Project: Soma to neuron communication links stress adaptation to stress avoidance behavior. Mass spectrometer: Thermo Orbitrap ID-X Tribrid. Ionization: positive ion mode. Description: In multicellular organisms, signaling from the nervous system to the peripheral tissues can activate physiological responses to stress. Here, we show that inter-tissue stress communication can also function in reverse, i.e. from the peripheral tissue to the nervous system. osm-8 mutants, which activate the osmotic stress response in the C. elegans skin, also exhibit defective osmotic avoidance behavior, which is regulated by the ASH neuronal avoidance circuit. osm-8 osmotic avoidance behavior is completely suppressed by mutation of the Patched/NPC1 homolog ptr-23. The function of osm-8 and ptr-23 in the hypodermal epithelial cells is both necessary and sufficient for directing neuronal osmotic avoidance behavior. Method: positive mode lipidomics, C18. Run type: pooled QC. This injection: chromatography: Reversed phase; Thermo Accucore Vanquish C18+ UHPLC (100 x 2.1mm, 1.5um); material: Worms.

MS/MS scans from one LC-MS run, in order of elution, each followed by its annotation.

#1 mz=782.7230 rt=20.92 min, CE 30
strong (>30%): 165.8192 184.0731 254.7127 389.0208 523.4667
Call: Not annotated.

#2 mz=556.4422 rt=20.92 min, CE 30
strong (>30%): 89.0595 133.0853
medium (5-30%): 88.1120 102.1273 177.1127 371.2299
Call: Composition C28H62NO9+; not identified further.

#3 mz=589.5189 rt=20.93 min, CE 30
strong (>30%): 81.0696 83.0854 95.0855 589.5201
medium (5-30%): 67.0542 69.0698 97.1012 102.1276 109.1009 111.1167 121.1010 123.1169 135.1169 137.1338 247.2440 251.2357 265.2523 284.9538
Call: Likely formula C38H70O5 ([M+H-H2O]+, ion C38H69O4+). Likely class: Glycerolipids.

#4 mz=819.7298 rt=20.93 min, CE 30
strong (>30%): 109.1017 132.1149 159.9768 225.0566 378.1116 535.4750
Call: Unknown.

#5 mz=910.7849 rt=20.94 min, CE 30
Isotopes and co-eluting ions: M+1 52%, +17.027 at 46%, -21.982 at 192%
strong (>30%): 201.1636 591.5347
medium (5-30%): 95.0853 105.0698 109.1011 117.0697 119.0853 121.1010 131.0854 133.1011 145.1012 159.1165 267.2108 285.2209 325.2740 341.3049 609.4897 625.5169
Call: Likely formula C58H100O6 ([M+NH4]+, ion C58H104NO6+).

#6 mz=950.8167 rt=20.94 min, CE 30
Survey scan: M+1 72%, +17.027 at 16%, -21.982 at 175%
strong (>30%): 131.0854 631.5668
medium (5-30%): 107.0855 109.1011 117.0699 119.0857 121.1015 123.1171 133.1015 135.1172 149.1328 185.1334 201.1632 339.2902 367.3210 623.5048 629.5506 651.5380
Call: Assigned ions: 201.1632 C15H21+, 131.0854 C10H11+, 109.1011 C8H13+. Composition C61H108NO6+; not identified further. Likely class: Glycerolipids.

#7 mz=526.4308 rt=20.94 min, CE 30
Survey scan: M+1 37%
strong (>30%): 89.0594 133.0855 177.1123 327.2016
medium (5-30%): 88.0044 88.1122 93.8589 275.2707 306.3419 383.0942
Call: Likely formula C27H56O8 ([M+NH4]+, ion C27H60NO8+).
Ranked candidates for C27H56O8 [M+NH4]+: 0.19 CCCCCCCCCCCCCOCCOCCOCCOCCOCCOCCOCCO; 0.10 CCCCCCCCCCCC(C)OCCOCCOCCOCCOCCOCCOCCO (in silico); 0.71 other

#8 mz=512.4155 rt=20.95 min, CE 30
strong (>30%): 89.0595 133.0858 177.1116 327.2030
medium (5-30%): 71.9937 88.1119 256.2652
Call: Likely formula C26H54O8 ([M+NH4]+, ion C26H58NO8+).
Ranked candidates for C26H54O8 [M+NH4]+: 0.30 Dodecylheptaglycol, CCCCCCCCCCCCOCCOCCOCCOCCOCCOCCOCCO; 0.05 CCCCCCCCCCC(C)OCCOCCOCCOCCOCCOCCOCCO (in silico); 0.65 other

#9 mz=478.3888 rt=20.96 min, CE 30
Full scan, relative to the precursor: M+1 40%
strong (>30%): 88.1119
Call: Composition C29H52NO4+; not identified further.

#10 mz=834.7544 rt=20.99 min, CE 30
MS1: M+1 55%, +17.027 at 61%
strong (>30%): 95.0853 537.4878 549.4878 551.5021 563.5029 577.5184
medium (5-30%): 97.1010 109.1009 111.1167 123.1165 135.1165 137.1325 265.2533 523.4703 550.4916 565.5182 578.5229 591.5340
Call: Tentative composition C52H100NO6+.

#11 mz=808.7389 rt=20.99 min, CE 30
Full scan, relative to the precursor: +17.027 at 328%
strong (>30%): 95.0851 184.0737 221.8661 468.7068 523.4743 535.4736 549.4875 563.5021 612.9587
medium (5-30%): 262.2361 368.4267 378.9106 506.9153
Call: Fragment formulas: 563.5021 C36H67O4+, 549.4875 C35H65O4+, 95.0851 C7H11+. Level 3: TG 47:1 | C50H94O6 | [M+NH4]+.

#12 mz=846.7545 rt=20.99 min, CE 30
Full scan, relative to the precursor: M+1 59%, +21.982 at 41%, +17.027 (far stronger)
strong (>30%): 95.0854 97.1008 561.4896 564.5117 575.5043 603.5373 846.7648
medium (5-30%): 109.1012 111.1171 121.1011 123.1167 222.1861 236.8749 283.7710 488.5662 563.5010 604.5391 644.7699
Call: Lipid: TG 50:3 (C53H96O6, [M+NH4]+).

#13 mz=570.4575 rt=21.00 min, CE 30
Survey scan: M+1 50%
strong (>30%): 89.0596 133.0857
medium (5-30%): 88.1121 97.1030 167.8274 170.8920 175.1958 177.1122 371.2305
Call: Main product ions: 177.1122 C8H17O4+, 133.0857 C6H13O3+, 89.0596 C4H9O2+. Likely formula C29H60O9 ([M+NH4]+, ion C29H64NO9+).
Ranked candidates for C29H60O9 [M+NH4]+: 0.26 CCCCCCCCCCCC(C)OCCOCCOCCOCCOCCOCCOCCOCCO; 0.14 CCCCCCCCCCCCCOCCOCCOCCOCCOCCOCCOCCOCCO; 0.04 CCCCCCCCCCC(CC)OCCOCCOCCOCCOCCOCCOCCOCCO (in silico); 0.03 CCCCCCC(CCCCCC)OCCOCCOCCOCCOCCOCCOCCOCCO (in silico); 0.53 other

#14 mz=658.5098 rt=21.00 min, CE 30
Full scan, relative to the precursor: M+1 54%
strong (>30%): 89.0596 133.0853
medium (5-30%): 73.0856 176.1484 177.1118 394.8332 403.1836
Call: Likely formula C33H68O11 ([M+NH4]+, ion C33H72NO11+). Likely class: Organooxygen compounds.
Ranked candidates for C33H68O11 [M+NH4]+: 0.30 C13-Alcohol-10-ethoxylate, CCCCCCCCCCCCCOCCOCCOCCOCCOCCOCCOCCOCCOCCOCCO; 0.04 CC(C)CCCCCCCCCCOCCOCCOCCOCCOCCOCCOCCOCCOCCOCCO; 0.66 other

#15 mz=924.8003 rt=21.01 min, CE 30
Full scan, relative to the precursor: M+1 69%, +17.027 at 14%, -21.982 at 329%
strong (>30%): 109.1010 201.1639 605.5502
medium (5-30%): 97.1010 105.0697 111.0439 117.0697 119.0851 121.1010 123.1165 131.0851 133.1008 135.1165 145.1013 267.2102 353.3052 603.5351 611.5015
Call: Peaks explained: 605.5502 C39H73O4+, 201.1639 C15H21+, 121.1010 C9H13+, 109.1010 C8H13+. Likely formula C59H102O6 ([M+NH4]+, ion C59H106NO6+). Likely class: Glycerolipids.

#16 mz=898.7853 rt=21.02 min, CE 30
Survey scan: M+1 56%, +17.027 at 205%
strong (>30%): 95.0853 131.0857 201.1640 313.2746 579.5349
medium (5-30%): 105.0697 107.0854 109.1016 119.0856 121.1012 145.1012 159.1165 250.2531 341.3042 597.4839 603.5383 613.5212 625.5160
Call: Peaks explained: 579.5349 C37H71O4+, 201.1640 C15H21+, 131.0857 C10H11+, 95.0853 C7H11+. Level 3: TG 54:5 | C57H100O6 | [M+NH4]+. Sum composition; the individual chains are not resolved.

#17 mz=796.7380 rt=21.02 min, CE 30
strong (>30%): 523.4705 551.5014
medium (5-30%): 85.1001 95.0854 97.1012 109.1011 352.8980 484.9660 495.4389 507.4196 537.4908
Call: triacylglycerol; TG 46:0; C49H94O6; [M+NH4]+.

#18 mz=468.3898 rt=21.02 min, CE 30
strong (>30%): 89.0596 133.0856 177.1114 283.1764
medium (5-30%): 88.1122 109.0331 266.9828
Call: Composition C24H54NO7+; not identified further.

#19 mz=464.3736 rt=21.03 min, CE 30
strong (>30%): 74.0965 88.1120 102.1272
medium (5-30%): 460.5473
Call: Composition C28H50NO4+; not identified further.

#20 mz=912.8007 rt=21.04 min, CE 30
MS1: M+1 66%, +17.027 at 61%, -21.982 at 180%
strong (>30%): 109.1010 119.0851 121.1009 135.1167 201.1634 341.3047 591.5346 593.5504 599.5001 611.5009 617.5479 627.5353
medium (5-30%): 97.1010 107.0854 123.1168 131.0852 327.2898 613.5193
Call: Tentative composition C58H106NO6+.

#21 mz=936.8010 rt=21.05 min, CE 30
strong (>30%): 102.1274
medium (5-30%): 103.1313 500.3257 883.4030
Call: Composition C60H106NO6+; not identified further.

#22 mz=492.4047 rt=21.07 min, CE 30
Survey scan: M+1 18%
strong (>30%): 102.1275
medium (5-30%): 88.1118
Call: Tentative composition C30H54NO4+.

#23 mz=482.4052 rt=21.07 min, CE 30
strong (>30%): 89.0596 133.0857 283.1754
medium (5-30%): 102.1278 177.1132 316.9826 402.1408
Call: Likely formula C25H52O7 ([M+NH4]+, ion C25H56NO7+). Likely class: Organooxygen compounds.
Ranked candidates for C25H52O7 [M+NH4]+: 0.28 CCCCCCCCCCCCCOCCOCCOCCOCCOCCOCCO; 0.06 CCCCCCCCCCCC(C)OCCOCCOCCOCCOCCOCCO (in silico); 0.66 other

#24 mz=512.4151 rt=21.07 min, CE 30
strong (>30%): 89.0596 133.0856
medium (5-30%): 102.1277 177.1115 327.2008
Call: Peaks explained: 133.0856 C6H13O3+, 89.0596 C4H9O2+. Composition C26H58NO8+; not identified further. Likely class: Organooxygen compounds.

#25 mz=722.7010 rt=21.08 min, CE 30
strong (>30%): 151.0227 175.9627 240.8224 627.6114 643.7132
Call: Unassigned.

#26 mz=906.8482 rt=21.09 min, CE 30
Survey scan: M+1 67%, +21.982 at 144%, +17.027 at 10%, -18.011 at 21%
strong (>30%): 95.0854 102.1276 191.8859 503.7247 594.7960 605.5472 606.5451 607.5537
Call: Composition C57H112NO6+; not identified further.

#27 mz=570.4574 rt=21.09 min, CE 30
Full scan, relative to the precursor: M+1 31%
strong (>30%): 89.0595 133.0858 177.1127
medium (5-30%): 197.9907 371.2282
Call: Likely formula C29H60O9 ([M+NH4]+, ion C29H64NO9+).
Ranked candidates for C29H60O9 [M+NH4]+: 0.26 CCCCCCCCCCCC(C)OCCOCCOCCOCCOCCOCCOCCOCCO; 0.14 CCCCCCCCCCCCCOCCOCCOCCOCCOCCOCCOCCOCCO; 0.04 CCCCCCCCCCC(CC)OCCOCCOCCOCCOCCOCCOCCOCCO (in silico); 0.03 CCCCCCC(CCCCCC)OCCOCCOCCOCCOCCOCCOCCOCCO (in silico); 0.53 other

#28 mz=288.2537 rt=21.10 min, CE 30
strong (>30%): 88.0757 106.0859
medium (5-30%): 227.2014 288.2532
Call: Lauryl diethanolamide, CCCCCCCCCCCC(=O)N(CCO)CCO or a close isomer (C16H33NO3, [M+H]+).
Ranked candidates for C16H33NO3 [M+H]+: 0.16 Lauryl diethanolamide, CCCCCCCCCCCC(=O)N(CCO)CCO; 0.84 other

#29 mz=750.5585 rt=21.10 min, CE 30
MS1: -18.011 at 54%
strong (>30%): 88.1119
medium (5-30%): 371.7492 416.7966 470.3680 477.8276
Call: Unknown.
